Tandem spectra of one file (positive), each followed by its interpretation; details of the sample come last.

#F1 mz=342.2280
325.202 0.55 (C18H29O5+ loss of NH3)
311.185 0.29 (C17H27O5+ loss of CH5N)
293.175 0.57 (C17H25O4+ loss of CH7NO)
279.196 1.00 (C17H27O3+ loss of CH5NO2)
275.164 0.92 (C17H23O3+ loss of CH9NO2)
257.154 0.23 (C17H21O2+ loss of CH11NO3)
247.170 0.33 (C16H23O2+ loss of C2H9NO3)
229.159 0.47 (C16H21O+)
219.102 0.09
215.144 0.09 (C15H19O+)
201.164 0.17 (C15H21+)
191.107 0.21
149.096 0.37 (C10H13O+)
107.086 0.09 (C8H11+)
Annotation?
C18H32NO5+; most likely C18H28O5 as [M+NH4]+. No structure assigned. Estimated probability 0.99. RT 601 s.

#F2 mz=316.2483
299.222 0.16 (C17H31O4+ loss of NH3)
281.212 0.06 (C17H29O3+ loss of H2O + NH3)
267.196 1.00 (C16H27O3+ loss of CH7NO)
263.201 0.12 (C17H27O2+ loss of 2 H2O + NH3)
249.185 0.08 (C16H25O2+ loss of CH9NO2)
239.201 0.10 (C15H27O2+ loss of C2H7NO2)
147.117 0.06 (C11H15+)
133.101 0.05 (C10H13+)
123.117 0.07 (C9H15+)
121.102 0.07 (C9H13+)
107.086 0.07 (C8H11+)
99.081 0.05 (C6H11O+)
95.086 0.06 (C7H11+)
81.070 0.07 (C6H9+)
What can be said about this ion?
Ion formula C17H34NO4+; adduct and structure open. Estimated probability 1.00. RT 601 s.

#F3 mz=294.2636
277.237 0.36 (C15H33O4+ loss of NH3)
151.097 0.84 (C6H15O4+)
133.086 0.30
107.071 0.05 (C4H11O3+)
89.060 1.00
85.101 0.18 (C6H13+)
Best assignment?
C15H36NO4+; most likely C15H32O4 as [M+NH4]+. No structure assigned. Estimated probability 0.99. RT 601 s.
Ranked candidates for C15H32O4 [M+NH4]+: 45% 2-[2-(2-nonoxyethoxy)ethoxy]ethanol, CCCCCCCCCOCCOCCOCCO; 4% 2-[2-[2-(7-methyloctoxy)ethoxy]ethoxy]ethanol, CC(C)CCCCCCOCCOCCOCCO; 51% none of these

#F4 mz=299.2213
299.222 1.00 (C17H31O4+ precursor)
263.201 0.96 (C17H27O2+ loss of 2 H2O)
235.206 0.20 (C16H27O+ loss of CH2O2 + H2O)
217.196 0.28 (C16H25+ loss of CH6O4)
161.133 0.23 (C12H17+)
147.117 0.20 (C11H15+)
135.117 0.30 (C10H15+)
133.101 0.22 (C10H13+)
121.101 0.49 (C9H13+)
107.086 0.25 (C8H11+)
97.101 0.18 (C7H13+)
95.086 0.26 (C7H11+)
93.070 0.32 (C7H9+)
81.070 0.26 (C6H9+)
Annotation?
Ion formula C17H31O4+; adduct and structure open. Estimated probability 1.00. RT 602 s.

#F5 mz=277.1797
277.180 0.08 (C17H25O3+ precursor)
259.170 0.07 (C17H23O2+ loss of H2O)
221.118 0.55 (C13H17O3+ loss of C4H8)
203.107 0.22 (C13H15O2+ loss of C4H10O)
165.055 1.00 (C9H9O3+)
147.044 0.68 (C9H7O2+)
137.060 0.05 (C8H9O2+)
89.060 0.04
Annotation?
Ion formula C17H25O3+; adduct and structure open. Estimated probability 1.00. RT 602 s.

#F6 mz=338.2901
321.267 0.49
321.208 0.39
303.231 0.28
303.195 0.23
261.148 0.22
229.122 0.21
212.237 0.28 (C14H30N+)
195.123 0.47 (C8H19O5+)
155.107 0.44 (C9H15O2+)
133.086 0.44
109.101 0.26 (C8H13+)
95.086 0.20 (C7H11+)
91.054 0.20 (C7H7+)
89.060 1.00
Annotation?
Ion formula C17H40NO5+; adduct and structure open. Estimated probability 1.00. RT 603 s.

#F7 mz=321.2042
321.205 1.00 (C17H30NaO4+ precursor)
303.196 0.05
289.180 0.05
265.109 0.04
219.138 0.12 (C14H19O2+)
191.144 0.05 (C13H19O+)
165.091 0.17 (C10H13O2+)
155.107 0.13 (C9H15O2+)
121.101 0.04 (C9H13+)
113.096 0.05 (C7H13O+)
109.101 0.05 (C8H13+)
99.044 0.06 (C5H7O2+)
95.086 0.05 (C7H11+)
93.070 0.04 (C7H9+)
Identity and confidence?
Ion formula C17H30NaO4+; adduct and structure open. This ion alone may not settle the call. Estimated probability 0.98. RT 603 s.

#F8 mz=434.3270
434.327 0.79 (C26H44NO4+ precursor)
416.317 0.28 (C26H42NO3+ loss of H2O)
398.309 0.04
207.102 0.04 (C12H15O3+)
112.112 1.00 (C7H14N+)
93.070 0.04 (C7H9+)
What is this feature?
Ion formula C26H44NO4+; adduct and structure open. Estimated probability 1.00. RT 603 s.

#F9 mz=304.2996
304.300 1.00 (C21H38N+ precursor)
287.129 0.02
212.238 0.23 (C14H30N+ loss of C7H8)
91.054 0.36 (C7H7+)
What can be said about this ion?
Benzododecinium, CCCCCCCCCCCC[N+](C)(C)Cc1ccccc1 or a close isomer (C21H38N, [M]+). Estimated probability 0.97. RT 604 s.
Ranked candidates for C21H38N [M]+: 97% Benzododecinium, CCCCCCCCCCCC[N+](C)(C)Cc1ccccc1; 3% none of these

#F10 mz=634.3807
599.344 0.35 (C31H51O11+ loss of H2O + NH3)
429.249 0.74 (C22H37O8+)
415.234 0.38 (C21H35O8+)
397.224 0.56 (C21H33O7+)
242.285 0.17 (C16H36N+)
227.128 1.00 (C12H19O4+)
203.128 0.14 (C10H19O4+)
189.112 0.56 (C9H17O4+)
171.102 0.18 (C9H15O3+)
153.091 0.19 (C9H13O2+)
135.081 0.14 (C9H11O+)
125.096 0.74 (C8H13O+)
107.086 0.15 (C8H11+)
97.101 0.38 (C7H13+)
Identity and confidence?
C31H56NO12+; most likely C31H52O12 as [M+NH4]+. No structure assigned. Estimated probability 0.99. RT 607 s.

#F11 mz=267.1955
267.196 0.18 (C16H27O3+ precursor)
249.186 0.06 (C16H25O2+ loss of H2O)
239.201 0.44 (C15H27O2+ loss of CO)
235.170 0.17 (C15H23O2+ loss of CH4O)
235.134 0.10
193.123 1.00 (C12H17O2+ loss of C4H10O)
151.076 0.11 (C9H11O2+)
133.101 0.07 (C10H13+)
119.086 0.06 (C9H11+)
109.101 0.09 (C8H13+)
109.065 0.09 (C7H9O+)
95.086 0.13 (C7H11+)
85.065 0.07 (C5H9O+)
81.070 0.10 (C6H9+)
What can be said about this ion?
Ion formula C16H27O3+; adduct and structure open. Estimated probability 1.00. RT 607 s.

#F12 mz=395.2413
395.242 1.00 (C22H35O6+ precursor)
184.074 0.04 (C9H12O4+•)
159.118 0.04 (C12H15+)
157.101 0.04 (C12H13+)
149.024 0.11 (C8H5O3+)
135.117 0.04 (C10H15+)
133.102 0.05 (C10H13+)
121.102 0.05 (C9H13+)
109.101 0.07 (C8H13+)
109.065 0.05 (C7H9O+)
107.086 0.09 (C8H11+)
95.086 0.09 (C7H11+)
93.070 0.06 (C7H9+)
81.070 0.07 (C6H9+)
Annotation?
Formula C22H34O6 ([M+H]+), rings plus double bonds: 6. No structure assigned. RT 608 s.

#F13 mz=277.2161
277.216 1.00 (C18H29O2+ precursor)
249.221 0.39 (C17H29O+ loss of CO)
245.154 0.21
231.211 0.15 (C17H27+ loss of CH2O2)
149.133 0.13 (C11H17+)
137.096 0.19 (C9H13O+)
135.117 0.17 (C10H15+)
133.101 0.15 (C10H13+)
123.081 0.16 (C8H11O+)
121.101 0.20 (C9H13+)
107.086 0.20 (C8H11+)
95.086 0.21 (C7H11+)
93.070 0.15 (C7H9+)
81.070 0.14 (C6H9+)
What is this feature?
Ion formula C18H29O2+; adduct and structure open. Estimated probability 1.00. RT 608 s.

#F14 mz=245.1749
231.160 0.23 (C12H23O4+ loss of CH2)
217.144 0.39 (C11H21O4+ loss of C2H4)
203.128 1.00 (C10H19O4+ loss of C3H6)
153.091 0.19
149.096 0.15 (C10H13O+ loss of C3H12O3)
139.112 0.60 (C9H15O+)
135.081 0.20
125.096 0.65 (C8H13O+)
121.101 0.53 (C9H13+)
107.086 0.24 (C8H11+)
97.101 0.54 (C7H13+)
93.070 0.18 (C7H9+)
83.086 0.15 (C6H11+)
81.070 0.21 (C6H9+)
Annotation?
C13H25O4+; most likely C13H24O4 as [M+H]+. No structure assigned. Estimated probability 0.98. RT 608 s.

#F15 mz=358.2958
323.258 1.00 (C20H35O3+ loss of H2O + NH3)
309.206 0.43
305.247 0.68 (C20H33O2+ loss of 2 H2O + NH3)
291.196 0.61
277.253 0.83 (C19H33O+ loss of CH7NO3)
263.201 0.39 (C17H27O2+ loss of C3H13NO2)
163.148 0.46 (C12H19+)
149.133 0.41 (C11H17+)
135.117 0.40 (C10H15+)
123.117 0.37 (C9H15+)
121.101 0.40 (C9H13+)
109.101 0.72 (C8H13+)
95.086 0.83 (C7H11+)
81.070 0.63 (C6H9+)
Annotation?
C20H40NO4+; most likely C20H36O4 as [M+NH4]+. No structure assigned. Estimated probability 0.98. RT 609 s.

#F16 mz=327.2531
309.242 0.56 (C19H33O3+ loss of H2O)
291.232 1.00 (C19H31O2+ loss of 2 H2O)
263.237 0.54 (C18H31O+ loss of CH2O2 + H2O)
155.107 0.56 (C9H15O2+)
137.096 0.32 (C9H13O+)
135.117 0.24 (C10H15+)
121.101 0.35 (C9H13+)
111.117 0.31 (C8H15+)
109.102 0.46 (C8H13+)
107.086 0.28 (C8H11+)
97.101 0.65 (C7H13+)
95.086 0.49 (C7H11+)
83.086 0.39 (C6H11+)
81.070 0.26 (C6H9+)
Which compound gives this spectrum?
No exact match. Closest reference: FA 18:2 ([M+H]+ 281.2475), shifted by +46.0055 (+CH2O2). Ion C19H35O4+, neutral C19H34O4. Treat the relationship as a lead only. RT 609 s.

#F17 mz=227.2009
227.201 0.32 (C14H27O2+ precursor)
209.190 0.36 (C14H25O+ loss of H2O)
191.180 0.43 (C14H23+ loss of 2 H2O)
135.117 0.29
121.101 0.27 (C9H13+)
113.096 0.97 (C7H13O+)
109.101 0.52 (C8H13+)
107.086 0.20 (C8H11+)
97.101 0.21 (C7H13+)
95.086 1.00 (C7H11+)
85.101 0.84 (C6H13+)
85.065 0.45 (C5H9O+)
83.086 0.23 (C6H11+)
81.070 0.39 (C6H9+)
Best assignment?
Ion formula C14H27O2+; adduct and structure open. Estimated probability 1.00. RT 610 s.

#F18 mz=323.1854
323.187 0.17 (C18H27O5+ precursor)
305.211 0.05
291.159 1.00 (C17H23O4+ loss of CH4O)
263.164 0.85 (C16H23O3+ loss of C2H4O2)
207.102 0.11 (C12H15O3+)
121.101 0.05 (C9H13+)
109.101 0.07 (C8H13+)
107.086 0.06 (C8H11+)
95.086 0.08 (C7H11+)
81.070 0.05 (C6H9+)
Best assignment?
C18H27O5+; most likely C18H26O5 as [M+H]+. No structure assigned. Estimated probability 0.95. RT 610 s.

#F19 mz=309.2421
309.242 0.55 (C19H33O3+ precursor)
291.231 0.65
291.195 0.22
193.123 1.00 (C12H17O2+)
135.117 0.14 (C10H15+)
121.101 0.16 (C9H13+)
111.044 0.13 (C6H7O2+)
109.101 0.20 (C8H13+)
109.065 0.11 (C7H9O+)
107.086 0.16 (C8H11+)
95.086 0.28 (C7H11+)
95.049 0.20 (C6H7O+)
93.070 0.14 (C7H9+)
81.070 0.24 (C6H9+)
Identity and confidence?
Ion formula C19H33O3+; adduct and structure open. Estimated probability 0.99. RT 611 s.

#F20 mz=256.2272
256.227 0.39 (C15H30NO2+ precursor)
221.191 0.33 (C15H25O+ loss of H2O + NH3)
220.215 0.26
203.180 0.67 (C15H23+ loss of 2 H2O + NH3)
135.117 0.30 (C10H15+)
123.117 0.26 (C9H15+)
121.101 0.49 (C9H13+)
111.117 0.35 (C8H15+)
109.101 0.50 (C8H13+)
97.101 0.80 (C7H13+)
95.086 1.00 (C7H11+)
93.070 0.26 (C7H9+)
83.086 0.65 (C6H11+)
81.070 0.61 (C6H9+)
What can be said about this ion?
Ion formula C15H30NO2+; adduct and structure open. Estimated probability 0.99. RT 611 s.

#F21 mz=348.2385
317.196 0.26 (C16H29O6+ loss of CH5N)
281.175 0.10 (C16H25O4+ loss of CH9NO2)
267.159 0.14 (C15H23O4+ loss of C2H11NO2)
171.138 0.33 (C10H19O2+)
161.081 0.61 (C7H13O4+)
147.065 0.13 (C6H11O4+)
143.071 0.62 (C7H11O3+)
139.112 0.54 (C9H15O+)
129.055 0.41 (C6H9O3+)
115.076 0.47 (C6H11O2+)
111.044 1.00 (C6H7O2+)
101.060 0.17 (C5H9O2+)
97.065 0.11 (C6H9O+)
83.049 0.14 (C5H7O+)
What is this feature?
C17H34NO6+; most likely C17H30O6 as [M+NH4]+. No structure assigned. Estimated probability 1.00. RT 612 s.

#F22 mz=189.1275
189.128 1.00 (C13H17O+ precursor)
171.117 0.15 (C13H15+ loss of H2O)
161.133 0.04 (C12H17+ loss of CO)
156.094 0.06 (C12H12+•)
148.087 0.04
147.117 0.05 (C11H15+ loss of C2H2O)
147.081 0.02 (C10H11O+ loss of C3H6)
145.101 0.04 (C11H13+ loss of C2H4O)
143.086 0.01 (C11H11+ loss of C2H6O)
133.101 0.04 (C10H13+ loss of C3H4O)
119.086 0.21 (C9H11+ loss of C4H6O)
107.085 0.01 (C8H11+ loss of C5H6O)
107.061 0.01
105.070 0.03 (C8H9+ loss of C5H8O)
Annotation?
Ion formula C13H17O+; adduct and structure open. Estimated probability 1.00. RT 612 s.

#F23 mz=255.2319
219.211 0.59 (C16H27+ loss of 2 H2O)
177.164 0.48 (C13H21+ loss of C3H10O2)
163.149 0.39
149.133 0.55
135.117 0.79 (C10H15+)
121.101 0.87 (C9H13+)
109.101 0.56 (C8H13+)
107.086 0.59 (C8H11+)
97.101 0.65 (C7H13+)
97.065 0.41 (C6H9O+)
95.086 1.00 (C7H11+)
93.070 0.56 (C7H9+)
83.086 0.80 (C6H11+)
81.070 0.89 (C6H9+)
Identity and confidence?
Ion formula C16H31O2+; adduct and structure open. Estimated probability 1.00. RT 612 s.

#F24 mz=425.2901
389.270 0.58 (C24H37O4+ loss of 2 H2O)
321.208 0.41 (C19H29O4+)
159.117 0.31 (C12H15+)
155.071 0.34 (C8H11O3+)
151.112 0.31 (C10H15O+)
121.101 0.34 (C9H13+)
119.086 0.26 (C9H11+)
117.091 0.34 (C6H13O2+)
109.101 1.00 (C8H13+)
109.065 0.31 (C7H9O+)
107.086 0.29 (C8H11+)
95.086 0.36 (C7H11+)
95.049 0.39 (C6H7O+)
83.049 0.42 (C5H7O+)
Which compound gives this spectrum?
Ion formula C24H41O6+; adduct and structure open. Estimated probability 1.00. RT 614 s.

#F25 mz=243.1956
229.180 1.00 (C13H25O3+ loss of CH2)
183.175 0.06 (C12H23O+ loss of C2H4O2)
175.148 0.21 (C13H19+ loss of CH8O3)
165.164 0.20 (C12H21+ loss of C2H6O3)
135.117 0.10
133.101 0.05 (C10H13+)
123.117 0.09 (C9H15+)
111.081 0.06 (C7H11O+)
109.101 0.44 (C8H13+)
97.101 0.08 (C7H13+)
95.086 0.52 (C7H11+)
93.070 0.07 (C7H9+)
83.086 0.31 (C6H11+)
81.070 0.24 (C6H9+)
Which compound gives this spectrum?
C14H27O3+; most likely C14H26O3 as [M+H]+. No structure assigned. Estimated probability 0.98. RT 614 s.
Ranked candidates for C14H26O3 [M+H]+: 14% methyl 11-oxotridecanoate, CCC(=O)CCCCCCCCCC(=O)OC; 86% none of these

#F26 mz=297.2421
279.232 1.00 (C18H31O2+ loss of H2O)
261.221 0.19 (C18H29O+ loss of 2 H2O)
233.227 0.21 (C17H29+ loss of CH2O2 + H2O)
223.076 0.16
203.180 0.15 (C15H23+ loss of C3H10O3)
149.133 0.39 (C11H17+)
139.112 0.16 (C9H15O+)
137.096 0.38 (C9H13O+)
123.117 0.24 (C9H15+)
121.101 0.20 (C9H13+)
109.101 0.83 (C8H13+)
107.086 0.14 (C8H11+)
95.086 0.32 (C7H11+)
81.070 0.16 (C6H9+)
What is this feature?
C18H33O3+; most likely C18H32O3 as [M+H]+. No structure assigned. Estimated probability 0.76. RT 614 s.

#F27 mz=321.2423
321.242 0.39 (C20H33O3+ precursor)
303.231 1.00 (C20H31O2+ loss of H2O)
285.221 0.37 (C20H29O+ loss of 2 H2O)
257.226 0.18 (C19H29+ loss of CH2O2 + H2O)
149.133 0.90 (C11H17+)
147.117 0.25 (C11H15+)
135.117 0.23 (C10H15+)
123.117 0.47 (C9H15+)
121.101 0.33 (C9H13+)
109.101 0.59 (C8H13+)
107.086 0.43 (C8H11+)
95.086 0.31 (C7H11+)
93.070 0.23 (C7H9+)
81.070 0.19 (C6H9+)
Annotation?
C20H33O3+; most likely C20H32O3 as [M+H]+. No structure assigned. Likely class: Prenol lipids. Estimated probability 0.83. RT 614 s.

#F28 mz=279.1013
251.070 0.69 (C16H11O3+ loss of C2H4)
233.060 0.20 (C16H9O2+ loss of C2H6O)
223.076 1.00 (C15H11O2+ loss of C3H4O)
205.063 0.05
195.081 0.51 (C14H11O+ loss of C4H4O2)
179.086 0.08 (C14H11+)
178.078 0.05
177.070 0.06 (C14H9+)
167.086 0.49 (C13H11+)
What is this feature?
C18H15O3+; most likely C18H14O3 as [M+H]+. No structure assigned. Estimated probability 0.95. RT 615 s.
Ranked candidates for C18H14O3 [M+H]+: 34% 2-ethoxy-3-phenylnaphthalene-1,4-dione, CCOC1=C(c2ccccc2)C(=O)c2ccccc2C1=O; 12% 2-ethoxy-6-phenylnaphthalene-1,4-dione, CCOC1=CC(=O)c2cc(-c3ccccc3)ccc2C1=O; 5% 2-(4-ethoxyphenyl)naphthalene-1,4-dione, CCOc1ccc(C2=CC(=O)c3ccccc3C2=O)cc1; 3% 2-ethoxy-5-phenylnaphthalene-1,4-dione, CCOC1=CC(=O)c2c(cccc2-c2ccccc2)C1=O; 46% none of these

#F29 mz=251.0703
251.070 0.20 (C16H11O3+ precursor)
233.060 0.19 (C16H9O2+ loss of H2O)
223.076 1.00 (C15H11O2+ loss of CO)
209.154 0.07
205.159 0.06
205.063 0.08
195.081 0.73 (C14H11O+ loss of C2O2)
191.143 0.10
179.086 0.14 (C14H11+ loss of C2O3)
178.078 0.13 (C14H10+•)
177.070 0.12 (C14H9+ loss of C2H2O3)
167.086 0.87 (C13H11+ loss of C3O3)
153.091 0.09
95.049 0.11
Which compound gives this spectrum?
Ion formula C16H11O3+; adduct and structure open. Estimated probability 1.00. RT 615 s.

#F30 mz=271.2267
271.227 0.59 (C16H31O3+ precursor)
235.206 0.19 (C16H27O+ loss of 2 H2O)
217.195 0.21 (C16H25+ loss of 3 H2O)
207.211 0.18
135.117 0.35 (C10H15+)
133.101 0.14 (C10H13+)
123.117 0.31 (C9H15+)
121.101 0.22 (C9H13+)
111.117 0.24 (C8H15+)
109.101 0.67 (C8H13+)
97.101 0.36 (C7H13+)
95.086 1.00 (C7H11+)
83.086 0.55 (C6H11+)
81.070 0.59 (C6H9+)
What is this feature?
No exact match. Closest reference: 12-Hydroxy lauric acid, O=C(O)CCCCCCCCCCCO ([M+H]+ 217.1798), shifted by +54.0470 (+C4H6). That gives C16H30O3 ([M+H]+). The link is tentative. RT 616 s.

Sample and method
Source given for the study: environmental samples
MS platform: Q-Exactive
Preparation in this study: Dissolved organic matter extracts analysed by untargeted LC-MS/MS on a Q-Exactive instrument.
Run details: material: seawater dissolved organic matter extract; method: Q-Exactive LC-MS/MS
Study: DOM Scripps Pier - 02162016
